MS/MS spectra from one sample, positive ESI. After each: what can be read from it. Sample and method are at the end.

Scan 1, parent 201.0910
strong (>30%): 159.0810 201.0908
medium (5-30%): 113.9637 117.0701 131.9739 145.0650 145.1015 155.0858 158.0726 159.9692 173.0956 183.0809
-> The ion is C13H13O2+. (p = 1.00). Retention 3.8 min.
Peaks:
- 117.0701 C9H9+ loss of C4H4O2
- 145.0650 C10H9O+ loss of C3H4O
- 145.1015 C11H13+ loss of C2O2
- 155.0858 C12H11+ loss of CH2O2
- 158.0726 C11H10O+•
- 159.0810 C11H11O+ loss of C2H2O
- 173.0956 C12H13O+ loss of CO
- 183.0809 C13H11O+ loss of H2O
- 201.0908 C13H13O2+ precursor

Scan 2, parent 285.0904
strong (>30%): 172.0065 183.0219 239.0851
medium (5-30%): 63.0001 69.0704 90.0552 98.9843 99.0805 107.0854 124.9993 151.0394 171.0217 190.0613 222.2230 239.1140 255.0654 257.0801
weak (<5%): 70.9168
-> C12H17N2O4S+; most likely C12H16N2O4S as [M+H]+. No structure assigned. Likely class: Carboxylic acids and derivatives. (p = 0.91). Retention 3.8 min.
Peaks:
- 69.0704 C5H9+
- 90.0552 C3H8NO2+
- 99.0805 C6H11O+
- 107.0854 C8H11+
- 124.9993 C4HN2O3+
- 151.0394 C8H7O3+
- 171.0217 C6H7N2O2S+
- 172.0065 C6H6NO3S+
- 183.0219 C7H7N2O2S+
- 239.0851 C11H15N2O2S+ loss of CH2O2

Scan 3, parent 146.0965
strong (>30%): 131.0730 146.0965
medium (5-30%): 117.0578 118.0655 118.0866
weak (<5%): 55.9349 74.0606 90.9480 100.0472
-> The ion is C10H12N+. May be an in-source fragment. (p = 1.00). Retention 3.9 min.
Peaks:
- 117.0578 C8H7N+•
- 118.0655 C8H8N+ loss of C2H4
- 131.0730 C9H9N+•
- 146.0965 C10H12N+ precursor

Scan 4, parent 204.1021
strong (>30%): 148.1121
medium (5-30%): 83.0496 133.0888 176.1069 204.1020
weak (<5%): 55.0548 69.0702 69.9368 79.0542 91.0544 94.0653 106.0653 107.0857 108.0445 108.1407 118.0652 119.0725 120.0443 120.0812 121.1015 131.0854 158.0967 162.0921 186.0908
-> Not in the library, but it fragments like 6-Amino-2H-chromen-2-one (Nc1ccc2oc(=O)ccc2c1) offset by +42.0470 = +C3H6. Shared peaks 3, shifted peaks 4. Formula C12H13NO2, [M+H]+. Treat the relationship as a lead only. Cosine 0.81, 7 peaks. Retention 4.0 min.
Peaks:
- 79.0542 C6H7+
- 91.0544 C7H7+
- 106.0653 C7H8N+ loss of C5H6O2
- 118.0652 C8H8N+ loss of C4H6O2
- 121.1015 C9H13+ loss of C3HNO2
- 131.0854 C10H11+ loss of C2H3NO2
- 148.1121 C10H14N+ loss of C2O2
- 158.0967 C11H12N+ loss of CH2O2
- 176.1069 C11H14NO+ loss of CO
- 186.0908 C12H12NO+ loss of H2O
- 204.1020 C12H14NO2+ precursor

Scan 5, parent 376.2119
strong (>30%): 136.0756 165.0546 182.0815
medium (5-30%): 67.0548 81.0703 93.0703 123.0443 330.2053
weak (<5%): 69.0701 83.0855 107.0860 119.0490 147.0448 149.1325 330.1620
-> C21H30NO5+; most likely C21H29NO5 as [M+H]+. No structure assigned. (p = 0.82). Retention 4.0 min.
Peaks:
- 67.0548 C5H7+
- 69.0701 C5H9+
- 81.0703 C6H9+
- 93.0703 C7H9+
- 123.0443 C7H7O2+
- 136.0756 C8H10NO+
- 165.0546 C9H9O3+
- 182.0815 C9H12NO3+

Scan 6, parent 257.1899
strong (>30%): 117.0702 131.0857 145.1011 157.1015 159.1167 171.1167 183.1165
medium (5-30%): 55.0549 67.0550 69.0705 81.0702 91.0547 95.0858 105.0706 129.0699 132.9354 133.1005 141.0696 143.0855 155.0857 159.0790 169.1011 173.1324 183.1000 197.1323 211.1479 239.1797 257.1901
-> The ion is C18H25O+. (p = 1.00). Retention 4.1 min.
Peaks:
- 55.0549 C4H7+
- 67.0550 C5H7+
- 69.0705 C5H9+
- 81.0702 C6H9+
- 91.0547 C7H7+
- 95.0858 C7H11+
- 105.0706 C8H9+
- 117.0702 C9H9+
- 129.0699 C10H9+
- 131.0857 C10H11+
- 133.1005 C10H13+
- 141.0696 C11H9+
- 143.0855 C11H11+
- 145.1011 C11H13+
- 155.0857 C12H11+
- 157.1015 C12H13+
- 159.1167 C12H15+ loss of C6H10O
- 169.1011 C13H13+ loss of C5H12O
- 171.1167 C13H15+ loss of C5H10O
- 173.1324 C13H17+ loss of C5H8O
- 183.1165 C14H15+ loss of C4H10O
- 197.1323 C15H17+ loss of C3H8O
- 211.1479 C16H19+ loss of C2H6O
- 239.1797 C18H23+ loss of H2O
- 257.1901 C18H25O+ precursor

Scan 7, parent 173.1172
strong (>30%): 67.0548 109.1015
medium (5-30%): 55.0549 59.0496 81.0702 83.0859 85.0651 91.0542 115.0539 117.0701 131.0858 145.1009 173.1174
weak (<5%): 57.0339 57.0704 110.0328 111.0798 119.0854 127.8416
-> The ion is C9H17O3+. (p = 1.00). Retention 4.1 min.
Peaks:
- 55.0549 C4H7+
- 59.0496 C3H7O+
- 67.0548 C5H7+
- 81.0702 C6H9+ loss of C3H8O3
- 83.0859 C6H11+ loss of C3H6O3
- 85.0651 C5H9O+ loss of C4H8O2
- 91.0542 C7H7+ loss of C2H10O3
- 109.1015 C8H13+ loss of CH2O2 + H2O
- 119.0854 C9H11+ loss of 3 H2O
- 173.1174 C9H17O3+ precursor

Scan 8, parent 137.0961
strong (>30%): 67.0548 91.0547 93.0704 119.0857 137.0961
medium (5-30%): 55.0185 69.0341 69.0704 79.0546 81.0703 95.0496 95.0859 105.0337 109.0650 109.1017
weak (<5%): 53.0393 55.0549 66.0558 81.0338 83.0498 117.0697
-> The ion is C9H13O+. (p = 0.99). Retention 4.1 min.
Peaks:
- 53.0393 C4H5+ loss of C5H8O
- 55.0185 C3H3O+ loss of C6H10
- 55.0549 C4H7+ loss of C5H6O
- 67.0548 C5H7+ loss of C4H6O
- 69.0341 C4H5O+ loss of C5H8
- 69.0704 C5H9+ loss of C4H4O
- 79.0546 C6H7+ loss of C3H6O
- 81.0338 C5H5O+ loss of C4H8
- 81.0703 C6H9+ loss of C3H4O
- 83.0498 C5H7O+ loss of C4H6
- 91.0547 C7H7+ loss of C2H6O
- 93.0704 C7H9+ loss of C2H4O
- 95.0496 C6H7O+ loss of C3H6
- 95.0859 C7H11+ loss of C2H2O
- 109.0650 C7H9O+ loss of C2H4
- 109.1017 C8H13+ loss of CO
- 119.0857 C9H11+ loss of H2O
- 137.0961 C9H13O+ precursor

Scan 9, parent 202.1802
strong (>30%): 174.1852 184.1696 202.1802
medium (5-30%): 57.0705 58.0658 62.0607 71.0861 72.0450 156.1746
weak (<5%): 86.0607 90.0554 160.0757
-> C11H24NO2+; most likely C11H23NO2 as [M+H]+. No structure assigned. (p = 0.99). Retention 4.2 min.
Structure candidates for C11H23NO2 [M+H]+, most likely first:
- CCCCCCCCN(C=O)CCO (in silico) (0.19)
- none of these (0.81)
Peaks:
- 57.0705 C4H9+
- 58.0658 C3H8N+
- 62.0607 C2H8NO+
- 71.0861 C5H11+
- 72.0450 C3H6NO+
- 156.1746 C10H22N+ loss of CH2O2
- 174.1852 C10H24NO+ loss of CO
- 184.1696 C11H22NO+ loss of H2O
- 202.1802 C11H24NO2+ precursor

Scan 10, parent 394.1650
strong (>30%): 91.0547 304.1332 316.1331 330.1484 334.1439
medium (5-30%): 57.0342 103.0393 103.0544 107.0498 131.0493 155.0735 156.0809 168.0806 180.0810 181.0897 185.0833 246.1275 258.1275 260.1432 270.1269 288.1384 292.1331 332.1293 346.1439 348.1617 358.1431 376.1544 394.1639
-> C23H24NO5+; most likely C23H23NO5 as [M+H]+. No structure assigned. (p = 0.75). Retention 4.2 min.
Peaks:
- 57.0342 C3H5O+
- 91.0547 C7H7+
- 103.0393 C4H7O3+
- 103.0544 C8H7+
- 107.0498 C7H7O+
- 131.0493 C9H7O+
- 155.0735 C11H9N+•
- 156.0809 C11H10N+
- 168.0806 C12H10N+
- 180.0810 C13H10N+
- 246.1275 C18H16N+
- 258.1275 C19H16N+
- 260.1432 C19H18N+
- 288.1384 C20H18NO+
- 292.1331 C19H18NO2+
- 304.1332 C20H18NO2+ loss of C3H6O3
- 316.1331 C21H18NO2+ loss of C2H6O3
- 332.1293 C21H18NO3+ loss of C2H6O2
- 334.1439 C21H20NO3+ loss of C2H4O2
- 346.1439 C22H20NO3+ loss of CH4O2
- 376.1544 C23H22NO4+ loss of H2O
- 394.1639 C23H24NO5+ precursor

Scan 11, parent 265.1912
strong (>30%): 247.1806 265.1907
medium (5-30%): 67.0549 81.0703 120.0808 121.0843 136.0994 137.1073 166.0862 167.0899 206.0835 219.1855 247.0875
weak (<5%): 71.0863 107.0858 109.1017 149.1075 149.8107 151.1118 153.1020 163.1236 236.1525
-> The ion is C15H25N2O2+. (p = 1.00). Retention 4.2 min.
Peaks:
- 67.0549 C5H7+
- 71.0863 C5H11+
- 81.0703 C6H9+
- 120.0808 C8H10N+
- 137.1073 C8H13N2+
- 149.1075 C9H13N2+
- 166.0862 C9H12NO2+ loss of C6H13N
- 219.1855 C14H23N2+ loss of CH2O2
- 247.1806 C15H23N2O+ loss of H2O
- 265.1907 C15H25N2O2+ precursor

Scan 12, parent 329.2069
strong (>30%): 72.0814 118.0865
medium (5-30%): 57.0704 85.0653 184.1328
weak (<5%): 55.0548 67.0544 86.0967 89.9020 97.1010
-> C16H29N2O5+; most likely C16H28N2O5 as [M+H]+. No structure assigned. Likely class: Carboxylic acids and derivatives. (p = 0.97). Retention 4.2 min.
Structure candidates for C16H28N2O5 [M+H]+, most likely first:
- CC(C)CC(=O)C(=O)NC(C(=O)NC(C(=O)O)C(C)C)C(C)C (in silico) (0.10)
- none of these (0.90)
Peaks:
- 57.0704 C4H9+
- 72.0814 C4H10N+
- 85.0653 C5H9O+
- 118.0865 C5H12NO2+
- 184.1328 C10H18NO2+

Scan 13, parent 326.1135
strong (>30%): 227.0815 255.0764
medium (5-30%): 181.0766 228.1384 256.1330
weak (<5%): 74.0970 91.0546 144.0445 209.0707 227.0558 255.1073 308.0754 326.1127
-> C17H16N3O4+; most likely C17H15N3O4 as [M+H]+. No structure assigned. Likely class: Harmala alkaloids. (p = 1.00). Retention 4.3 min.
Structure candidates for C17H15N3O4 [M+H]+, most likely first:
- CC(=O)c1nc(C(=O)NC(C)C(=O)O)cc2c1[nH]c1ccccc12 (in silico) (0.21)
- none of these (0.79)
Peaks:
- 181.0766 C12H9N2+
- 227.0815 C13H11N2O2+ loss of C4H5NO2
- 255.0764 C14H11N2O3+ loss of C3H5NO
- 326.1127 C17H16N3O4+ precursor

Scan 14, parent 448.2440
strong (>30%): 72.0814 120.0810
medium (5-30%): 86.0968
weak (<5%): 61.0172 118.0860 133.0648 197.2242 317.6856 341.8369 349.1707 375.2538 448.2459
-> C23H34N3O6+; most likely C23H33N3O6 as [M+H]+. No structure assigned. (p = 0.95). Retention 4.3 min.
Peaks:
- 72.0814 C4H10N+
- 86.0968 C5H12N+
- 118.0860 C5H12NO2+
- 120.0810 C8H10N+
- 448.2459 C23H34N3O6+ precursor

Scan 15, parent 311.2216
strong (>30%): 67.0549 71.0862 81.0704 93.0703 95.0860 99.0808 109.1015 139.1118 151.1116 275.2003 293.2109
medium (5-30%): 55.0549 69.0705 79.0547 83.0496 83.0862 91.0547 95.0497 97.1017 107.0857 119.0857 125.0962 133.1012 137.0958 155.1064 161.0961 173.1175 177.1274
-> The ion is C18H31O4+. (p = 1.00). Retention 4.4 min.
Peaks:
- 55.0549 C4H7+
- 67.0549 C5H7+
- 69.0705 C5H9+
- 71.0862 C5H11+
- 79.0547 C6H7+
- 81.0704 C6H9+
- 83.0496 C5H7O+
- 83.0862 C6H11+
- 91.0547 C7H7+
- 93.0703 C7H9+
- 95.0497 C6H7O+
- 95.0860 C7H11+
- 97.1017 C7H13+
- 99.0808 C6H11O+
- 107.0857 C8H11+
- 109.1015 C8H13+
- 119.0857 C9H11+
- 125.0962 C8H13O+
- 133.1012 C10H13+
- 137.0958 C9H13O+
- 139.1118 C9H15O+
- 151.1116 C10H15O+
- 155.1064 C9H15O2+
- 161.0961 C11H13O+
- 173.1175 C9H17O3+
- 177.1274 C12H17O+
- 275.2003 C18H27O2+ loss of 2 H2O
- 293.2109 C18H29O3+ loss of H2O

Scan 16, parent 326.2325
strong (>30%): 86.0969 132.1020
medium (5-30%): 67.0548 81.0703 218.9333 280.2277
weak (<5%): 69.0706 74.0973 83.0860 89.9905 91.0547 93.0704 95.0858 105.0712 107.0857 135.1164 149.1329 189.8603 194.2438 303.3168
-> C18H32NO4+; most likely C18H31NO4 as [M+H]+. No structure assigned. (p = 0.86). Retention 4.5 min.
Peaks:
- 67.0548 C5H7+
- 81.0703 C6H9+
- 83.0860 C6H11+
- 86.0969 C5H12N+
- 93.0704 C7H9+
- 107.0857 C8H11+
- 132.1020 C6H14NO2+
- 280.2277 C17H30NO2+ loss of CH2O2

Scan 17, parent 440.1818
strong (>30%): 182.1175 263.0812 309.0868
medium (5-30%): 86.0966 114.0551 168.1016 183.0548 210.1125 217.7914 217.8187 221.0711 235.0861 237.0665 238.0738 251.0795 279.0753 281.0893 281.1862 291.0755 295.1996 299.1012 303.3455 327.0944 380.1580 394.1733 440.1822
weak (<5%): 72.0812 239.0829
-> C23H26N3O6+; most likely C23H25N3O6 as [M+H]+. No structure assigned. (p = 0.93). Retention 4.5 min.
Peaks:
- 72.0812 C4H10N+
- 86.0966 C5H12N+
- 114.0551 C5H8NO2+
- 168.1016 C9H14NO2+
- 182.1175 C10H16NO2+
- 183.0548 C11H7N2O+
- 210.1125 C11H16NO3+
- 221.0711 C14H9N2O+
- 235.0861 C15H11N2O+
- 237.0665 C14H9N2O2+
- 238.0738 C14H10N2O2+•
- 239.0829 C14H11N2O2+
- 263.0812 C16H11N2O2+
- 309.0868 C17H13N2O4+
- 440.1822 C23H26N3O6+ precursor

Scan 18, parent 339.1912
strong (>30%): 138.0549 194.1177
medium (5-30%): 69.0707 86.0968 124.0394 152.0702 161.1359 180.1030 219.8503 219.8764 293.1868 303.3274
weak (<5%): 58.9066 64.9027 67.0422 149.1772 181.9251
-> C17H27N2O5+; most likely C17H26N2O5 as [M+H]+. No structure assigned. Likely class: Carboxylic acids and derivatives. (p = 0.96). Retention 4.5 min.
Peaks:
- 69.0707 C5H9+
- 86.0968 C5H12N+
- 124.0394 C6H6NO2+
- 138.0549 C7H8NO2+
- 152.0702 C8H10NO2+
- 180.1030 C10H14NO2+
- 194.1177 C11H16NO2+
- 293.1868 C16H25N2O3+ loss of CH2O2

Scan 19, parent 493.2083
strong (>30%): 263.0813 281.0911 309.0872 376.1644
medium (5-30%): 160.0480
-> C26H29N4O6+; most likely C26H28N4O6 as [M+H]+. No structure assigned. (p = 0.97). Retention 4.6 min.
Peaks:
- 263.0813 C16H11N2O2+
- 309.0872 C17H13N2O4+
- 376.1644 C19H24N2O6+•

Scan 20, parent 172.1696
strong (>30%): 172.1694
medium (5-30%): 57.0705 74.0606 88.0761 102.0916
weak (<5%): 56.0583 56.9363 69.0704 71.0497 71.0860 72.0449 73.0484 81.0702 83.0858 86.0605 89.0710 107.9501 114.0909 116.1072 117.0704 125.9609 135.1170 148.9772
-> C10H22NO+; most likely C10H21NO as [M+H]+. No structure assigned. (p = 0.97). Retention 4.6 min.
Structure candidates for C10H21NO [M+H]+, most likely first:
- Decanamide, CCCCCCCCCC(N)=O (0.49)
- none of these (0.51)
Peaks:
- 57.0705 C4H9+
- 69.0704 C5H9+
- 71.0860 C5H11+
- 72.0449 C3H6NO+
- 74.0606 C3H8NO+ loss of C7H14
- 83.0858 C6H11+ loss of C4H11NO
- 88.0761 C4H10NO+ loss of C6H12
- 102.0916 C5H12NO+ loss of C5H10
- 116.1072 C6H14NO+ loss of C4H8
- 172.1694 C10H22NO+ precursor

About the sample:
The study covers: Botrytis cinerea, Bacillus subtilis
Mass spectrometer: Q Exactive HF
Method: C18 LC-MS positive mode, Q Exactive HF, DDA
Title: Botrytis-Bacillus - Interaction
Keywords: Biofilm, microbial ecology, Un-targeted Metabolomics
